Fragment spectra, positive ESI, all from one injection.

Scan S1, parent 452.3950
+++ 20-100%: [57.070 [C4H9+] 70.066 71.086 [C5H11+] 89.060 133.087]
++ 5-20%: [69.070 [C5H9+] 72.081 81.070 [C6H9+] 83.086 [C6H11+] 85.101 [C6H13+] 90.063 93.070 [C7H9+] 95.086 [C7H11+] 97.101 [C7H13+] 101.060 [C5H9O2+] 107.086 [C8H11+] 109.102 [C8H13+] 123.117 [C9H15+] 169.027 177.113 239.149 [C10H23O6+] 435.369 [C24H51O6+ (loss of NH3)]]
-> Ion formula C24H54NO6+; adduct and structure open. Likely class: Organooxygen compounds. Retention 344 s.

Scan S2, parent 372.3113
+++ 20-100%: [55.055 [C4H7+] 57.034 [C3H5O+] 60.045 67.055 [C5H7+] 69.070 [C5H9+] 71.086 [C5H11+] 81.070 [C6H9+] 83.086 [C6H11+] 88.112 93.070 [C7H9+] 95.086 [C7H11+] 97.101 [C7H13+] 103.039 [C4H7O3+] 109.102 [C8H13+] 121.102 [C9H13+] 129.055 [C6H9O3+] 252.269 [C17H34N+] 253.273 263.237 [C18H31O+] 280.264 [C18H34NO+ (loss of C3H8O3)] 291.233 [C19H31O2+ (loss of C2H11NO2)]]
++ 5-20%: [133.102 [C10H13+]]
-> Ion formula C21H42NO4+; adduct and structure open. Retention 347 s.

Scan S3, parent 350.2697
+++ 20-100%: [57.070 [C4H9+] 67.055 [C5H7+] 69.070 [C5H9+] 70.066 [C4H8N+] 71.086 [C5H11+] 81.070 [C6H9+] 84.081 [C5H10N+] 88.112 [C5H14N+] 89.060 93.070 [C7H9+] 94.065 [C6H8N+] 95.086 [C7H11+] 107.086 [C8H11+] 109.102 [C8H13+] 121.102 [C9H13+] 123.081 [C8H11O+] 124.113 [C8H14N+] 151.097 179.144 [C12H19O+] 212.165 [C12H22NO2+] 252.196 [C15H26NO2+ (loss of C6H10O)] 350.271 [C21H36NO3+ precursor]]
-> Ion formula C21H36NO3+; adduct and structure open. Retention 347 s.

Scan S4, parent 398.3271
+++ 20-100%: [57.034 [C3H5O+] 60.045 [C2H6NO+] 67.055 [C5H7+] 69.070 [C5H9+] 70.066 [C4H8N+] 81.070 [C6H9+] 83.086 [C6H11+] 93.070 [C7H9+] 95.086 [C7H11+] 103.039 [C4H7O3+] 109.102 [C8H13+] 121.102 [C9H13+] 129.055 [C6H9O3+] 140.144 [C9H18N+] 142.123 [C8H16NO+] 168.175 [C11H22N+] 278.285 [C19H36N+] 279.288 306.280 [C20H36NO+ (loss of C3H8O3)]]
++ 5-20%: [57.070 [C4H9+] 97.101 [C7H13+] 282.280 [C18H36NO+]]
-> Ion formula probably C23H44NO4+. Retention 348 s.

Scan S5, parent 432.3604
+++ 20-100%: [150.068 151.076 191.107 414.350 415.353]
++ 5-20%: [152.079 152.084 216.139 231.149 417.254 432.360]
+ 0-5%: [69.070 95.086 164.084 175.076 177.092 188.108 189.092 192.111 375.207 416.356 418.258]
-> No annotation. Retention 350 s.

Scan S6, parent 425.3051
+++ 20-100%: [69.070 [C5H9+] 81.070 [C6H9+] 95.086 [C7H11+] 107.086 [C8H11+] 109.102 [C8H13+] 121.102 [C9H13+] 123.117 [C9H15+] 135.117 [C10H15+] 149.133 [C11H17+] 167.071 [C9H11O3+]]
++ 5-20%: [57.070 [C4H9+] 67.055 [C5H7+] 83.086 [C6H11+] 85.029 [C4H5O2+] 93.070 [C7H9+] 119.086 [C9H11+] 133.102 [C10H13+] 137.133 [C10H17+] 147.117 [C11H15+] 161.133 [C12H17+] 165.091 [C10H13O2+] 177.164 [C13H21+]]
-> Ion formula C28H41O3+; adduct and structure open. Likely class: Prenol lipids. Retention 352 s.

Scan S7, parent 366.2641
+++ 20-100%: [67.055 [C5H7+] 69.070 [C5H9+] 81.070 [C6H9+] 93.070 [C7H9+] 95.086 [C7H11+] 107.086 [C8H11+] 109.102 [C8H13+] 110.060 [C6H8NO+] 121.101 [C9H13+] 153.128 [C10H17O+] 180.139 [C11H18NO+] 316.228 [C20H30NO2+ (loss of CH6O2)] 366.264 [C21H36NO4+ precursor]]
++ 5-20%: [55.055 [C4H7+] 79.054 [C6H7+] 83.086 [C6H11+] 94.065 [C6H8N+] 107.073 [C7H9N+•] 120.081 [C8H10N+] 135.117 [C10H15+] 234.149 [C14H20NO2+] 348.253 [C21H34NO3+ (loss of H2O)]]
-> Ion formula C21H36NO4+; adduct and structure open. Retention 355 s.

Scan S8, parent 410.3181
+++ 20-100%: [81.070 [C6H9+] 95.086 [C7H11+] 109.101 [C8H13+] 150.068 [C9H10O2+•] 151.076 [C9H11O2+] 189.092 [C12H13O2+] 191.107 [C12H15O2+] 410.318 [C28H42O2+ precursor]]
++ 5-20%: [69.070 [C5H9+] 93.070 [C7H9+] 107.086 [C8H11+] 121.102 [C9H13+] 123.117 [C9H15+] 135.117 [C10H15+] 147.117 [C11H15+] 149.133 [C11H17+] 152.079 163.076 [C10H11O2+] 177.092 [C11H13O2+] 192.110 203.108 [C13H15O2+] 206.131 [C13H18O2+•]]
-> Precursor ion composition C28H42O2+; no structure assigned. Retention 361 s.

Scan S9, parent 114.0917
+++ 20-100%: [114.092 [C6H12NO+ precursor]]
++ 5-20%: [70.066 [C4H8N+ (loss of C2H4O)] 74.097 83.061 86.060 [C4H8NO+ (loss of C2H4)]]
+ 0-5%: [54.034 [C3H4N+ (loss of C3H8O)] 56.050 [C3H6N+ (loss of C3H6O)] 58.066 [C3H8N+ (loss of C3H4O)] 59.037 59.061 68.050 [C4H6N+ (loss of C2H6O)] 69.034 [C4H5O+ (loss of C2H7N)] 71.029 72.045 [C3H6NO+ (loss of C3H6)] 72.081 [C4H10N+ (loss of C2H2O)] 73.076 74.060 [C3H8NO+ (loss of C3H4)] 84.064 91.057 96.045 96.081 [C6H10N+ (loss of H2O)] 97.076]
-> Ion formula C6H12NO+; adduct and structure open. Possibly formed in the source. Retention 365 s.

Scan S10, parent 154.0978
+++ 20-100%: [89.002 90.001 95.061 [C5H7N2+ (loss of C2H5NO)] 98.007 110.072 [C5H8N3+ (loss of C2H4O)] 112.018 112.051 [C4H6N3O+ (loss of C3H6)] 112.087 [C5H10N3+ (loss of C2H2O)] 113.017 113.071 [C5H9N2O+ (loss of C2H3N)] 114.066 [C4H8N3O+ (loss of C3H4)] 114.092 [C6H12NO+ (loss of CN2)] 126.067 [C5H8N3O+ (loss of C2H4)] 154.098 [C7H12N3O+ precursor]]
++ 5-20%: [96.045 [C5H6NO+ (loss of C2H6N2)] 99.006 101.012 111.067 113.035 114.017 117.960 136.088 [C7H10N3+ (loss of H2O)]]
-> Ion formula C7H12N3O+; adduct and structure open. Retention 365 s.

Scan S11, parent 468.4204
+++ 20-100%: [67.055 [C5H7+] 69.070 [C5H9+] 81.070 [C6H9+] 84.081 [C5H10N+] 93.070 [C7H9+] 95.086 [C7H11+] 107.086 [C8H11+] 109.101 [C8H13+] 119.086 [C9H11+] 121.102 [C9H13+] 123.117 [C9H15+] 126.092 [C7H12NO+] 135.117 [C10H15+] 152.144 [C10H18N+] 468.421 [C32H54NO+ precursor]]
++ 5-20%: [70.066 [C4H8N+] 96.081 [C6H10N+] 137.133 [C10H17+] 147.117 [C11H15+] 149.133 [C11H17+] 220.206 [C15H26N+] 410.379 [C29H48N+ (loss of C3H6O)]]
-> Likely formula C32H53NO ([M+H]+, ion C32H54NO+). Likely class: Prenol lipids. Retention 384 s.

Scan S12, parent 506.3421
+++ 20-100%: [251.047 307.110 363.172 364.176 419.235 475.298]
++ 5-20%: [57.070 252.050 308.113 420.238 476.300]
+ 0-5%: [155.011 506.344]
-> Not annotated. Retention 389 s.

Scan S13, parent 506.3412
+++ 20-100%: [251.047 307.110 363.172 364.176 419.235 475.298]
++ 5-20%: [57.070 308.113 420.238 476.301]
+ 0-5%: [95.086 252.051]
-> Not annotated. Retention 400 s.

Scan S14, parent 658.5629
+++ 20-100%: [57.070 [C4H9+] 71.086 [C5H11+] 95.086 [C7H11+] 285.243 [C17H33O3+] 286.246]
++ 5-20%: [57.034 [C3H5O+] 59.050 [C3H7O+] 60.045 67.055 [C5H7+] 69.070 [C5H9+] 81.070 [C6H9+] 83.086 [C6H11+] 85.101 [C6H13+] 97.101 [C7H13+] 109.102 [C8H13+] 111.117 [C8H15+] 117.091 [C6H13O2+] 123.117 [C9H15+] 135.117 [C10H15+] 211.206 [C14H27O+] 264.269 [C18H34N+] 313.274 [C19H37O3+]]
-> Ion formula probably C38H76NO7+. Likely class: Glycerolipids. Retention 406 s.

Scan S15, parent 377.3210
+++ 20-100%: [57.070 [C4H9+] 69.070 [C5H9+] 81.070 [C6H9+] 83.086 [C6H11+] 157.101 [C12H13+] 159.117 [C12H15+] 377.321 [C28H41+ precursor]]
++ 5-20%: [89.060 93.070 [C7H9+] 95.086 [C7H11+] 107.086 [C8H11+] 109.102 [C8H13+] 121.102 [C9H13+] 149.133 [C11H17+] 158.105 160.121 171.117 [C13H15+] 183.117 [C14H15+] 197.133 [C15H17+] 251.180 [C19H23+] 252.187 253.195 [C19H25+]]
-> Ion formula C28H41+; adduct and structure open. Retention 409 s.
Candidates for C28H44O2 [M+H-2H2O]+, with the chance of each: CC1=C(C=CC2=CCCC3(C)C2CCC3C(C)C=CC(C)C(C)C)CC(O)CC1O 0.06; CC(C)C(C)C=CC(C)C1CCC2C3=C(CCC21C)C1(C)CCC(O)CC1(O)C=C3 (in silico) 0.05; other 0.89

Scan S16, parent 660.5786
+++ 20-100%: [57.070 [C4H9+] 71.086 [C5H11+] 81.070 [C6H9+] 83.086 [C6H11+] 85.101 [C6H13+] 95.086 [C7H11+] 109.102 [C8H13+] 285.243 [C17H33O3+] 313.274 [C19H37O3+] 314.278]
++ 5-20%: [57.034 [C3H5O+] 67.055 [C5H7+] 69.070 [C5H9+] 75.044 [C3H7O2+] 97.101 [C7H13+] 111.117 [C8H15+] 123.117 [C9H15+] 137.133 [C10H17+] 211.206 [C14H27O+] 239.237 [C16H31O+] 286.246 299.259 [C18H35O3+]]
-> Likely formula C38H74O7 ([M+NH4]+, ion C38H78NO7+). Likely class: Glycerolipids. Retention 437 s.

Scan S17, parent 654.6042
+++ 20-100%: [60.045 [C2H6NO+] 262.253 [C18H32N+] 280.264 [C18H34NO+] 298.275 [C18H36NO2+] 636.594 [C40H78NO4+ (loss of H2O)]]
++ 5-20%: [57.070 [C4H9+] 67.055 [C5H7+] 69.070 [C5H9+] 81.070 [C6H9+] 83.086 [C6H11+] 93.070 [C7H9+] 95.086 [C7H11+] 107.086 [C8H11+] 119.086 [C9H11+] 121.102 [C9H13+] 133.102 [C10H13+] 245.227 [C18H29+] 263.238 [C18H31O+] 263.257 281.267 618.583 [C40H76NO3+ (loss of 2 H2O)] 637.597]
-> Likely formula C40H79NO5 ([M+H]+, ion C40H80NO5+). Likely class: Sphingolipids. Retention 441 s.

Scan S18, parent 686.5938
+++ 20-100%: [57.070 [C4H9+] 71.086 [C5H11+] 81.070 [C6H9+] 95.086 [C7H11+] 313.274 [C19H37O3+] 314.278]
++ 5-20%: [57.034 [C3H5O+] 67.055 [C5H7+] 69.070 [C5H9+] 83.086 [C6H11+] 85.101 [C6H13+] 97.101 [C7H13+] 109.102 [C8H13+] 121.102 [C9H13+] 123.117 [C9H15+] 135.117 [C10H15+] 239.237 [C16H31O+]]
+ 0-5%: [137.133 247.242 257.248 [C16H33O2+] 264.269 339.290 [C21H39O3+]]
-> Ion formula probably C40H80NO7+. Retention 442 s.

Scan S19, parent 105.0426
+++ 20-100%: [58.066 60.045 60.081 64.016 [C2H3NNa+ (loss of C2H3N)] 66.034 [C4H4N+ (loss of H2NNa)]]
++ 5-20%: [61.085 87.044 105.045]
+ 0-5%: [79.055 86.060 88.022 88.039]
-> Ion formula C4H6N2Na+; adduct and structure open. Another ion of the same compound would help confirm this. Retention 443 s.

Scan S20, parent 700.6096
+++ 20-100%: [57.034 [C3H5O+] 59.050 [C3H7O+] 117.091 [C6H13O2+] 313.274 [C19H37O3+] 314.278]
++ 5-20%: [57.070 [C4H9+] 67.055 [C5H7+] 69.070 [C5H9+] 71.086 [C5H11+] 81.070 [C6H9+] 83.086 [C6H11+] 85.101 [C6H13+] 87.044 [C4H7O2+] 95.086 [C7H11+] 99.081 [C6H11O+] 109.102 [C8H13+] 115.076 [C6H11O2+] 175.133 [C9H19O3+] 239.237 [C16H31O+] 278.285 [C19H36N+] 337.274 [C21H37O3+] 339.290 [C21H39O3+]]
-> Ion formula probably C41H82NO7+. Retention 443 s.

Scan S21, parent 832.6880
+++ 20-100%: [60.045 [C2H6NO+] 264.269 [C18H34N+] 282.280 [C18H36NO+] 283.283 300.290 [C18H38NO2+] 652.625 [C41H82NO4+] 653.629]
++ 5-20%: [57.070 [C4H9+] 59.050 [C3H7O+] 67.055 [C5H7+] 69.070 [C5H9+] 79.055 [C6H7+] 81.070 [C6H9+] 83.086 [C6H11+] 86.060 [C4H8NO+] 95.086 [C7H11+] 97.102 [C7H13+] 135.117 [C10H15+] 229.001 252.269 [C17H34N+] 265.253 [C18H33O+] 265.272]
-> Likely formula C47H93NO10 ([M+H]+, ion C47H94NO10+). Likely class: Sphingolipids. Retention 454 s.

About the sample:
Sample origin: Mus musculus
Acquired on: Q-Exactive
Preparation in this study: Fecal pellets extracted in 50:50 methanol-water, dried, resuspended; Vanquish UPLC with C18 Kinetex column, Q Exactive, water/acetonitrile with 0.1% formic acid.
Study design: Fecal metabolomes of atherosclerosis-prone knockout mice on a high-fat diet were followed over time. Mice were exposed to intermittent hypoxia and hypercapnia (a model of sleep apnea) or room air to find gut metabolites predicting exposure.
Sample: material: feces
Project: assorted dataset
Tags: hypoxia atherosclerosis sleep apnea
